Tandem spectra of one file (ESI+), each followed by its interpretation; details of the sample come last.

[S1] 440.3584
LARGE (over 25%): 89.060 [C4H9O2+], 133.086 [C6H13O3+] | SMALL (up to 25%): 85.101 [C6H13+], 423.332 [C22H47O7+], 177.112 [C8H17O4+], 283.175 [C12H27O7+], 229.217 [C14H29O2+], 273.243, 117.091
Ion C22H50NO7+, likely [M+NH4]+ of C22H46O7; structure open. Confidence 1.00. Observed at 614 s.
Possible structures for C22H46O7 [M+NH4]+ (probability): CCCCCCCCCCOCCOCCOCCOCCOCCOCCO (0.45) | CC(C)CCCCCCCOCCOCCOCCOCCOCCOCCO (0.06) | something else (0.49)

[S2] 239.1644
LARGE (over 25%): 181.123 [C11H17O2+], 239.164 [C14H23O3+ precursor], 183.102 [C10H15O3+], 95.086 [C7H11+], 109.065 [C7H9O+], 123.081 [C8H11O+], 107.086 [C8H11+], 207.138 [C13H19O2+], 121.101 [C9H13+] | SMALL (up to 25%): 151.076 [C9H11O2+]
The ion is C14H23O3+. Confidence 1.00. Observed at 615 s.

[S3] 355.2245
LARGE (over 25%): 199.073 [C6H16O5P+], 255.136 [C10H24O5P+], 98.984 [H4O4P+] | SMALL (up to 25%): 101.096 [C6H13O+], 83.086 [C6H11+], 143.011 [C2H8O5P+], 299.162 [C12H28O6P+], 355.225 [C16H36O6P+ precursor], 125.000 [C2H6O4P+]
Ion C16H36O6P+, likely [M+H]+ of C16H35O6P; structure open. Class: Organic phosphoric acids and derivatives. Confidence 0.99. Observed at 617 s.
Possible structures for C16H35O6P [M+H]+ (probability): CCCCOCCOP(=O)(OCCCC)OCCOCCCC (in silico) (0.22) | something else (0.78)

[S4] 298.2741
LARGE (over 25%): 97.101 [C7H13+], 83.086 [C6H11+], 95.086 [C7H11+], 81.070 [C6H9+], 298.275 [C18H36NO2+ precursor], 263.237 [C18H31O+], 109.101 [C8H13+], 99.081 [C6H11O+], 111.117 [C8H15+], 245.227 [C18H29+]
The ion is C18H36NO2+. Class: Fatty Acyls. Confidence 1.00. Observed at 617 s.

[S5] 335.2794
LARGE (over 25%): 89.060, 133.086 | SMALL (up to 25%): 85.101 [C6H13+], 195.123 [C8H19O5+], 335.279 [C18H39O5+ precursor], 177.112, 151.097 [C6H15O4+], 107.070 [C4H11O3+], 83.086
The ion is C18H39O5+. Confidence 1.00. Observed at 615 s.

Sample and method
Source given for the study: Ocean Environmental Samples
MS platform: Q Exactive
Study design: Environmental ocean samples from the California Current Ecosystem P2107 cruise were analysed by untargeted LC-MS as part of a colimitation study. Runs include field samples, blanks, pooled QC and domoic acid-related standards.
Sample: method: Q Exactive
Title: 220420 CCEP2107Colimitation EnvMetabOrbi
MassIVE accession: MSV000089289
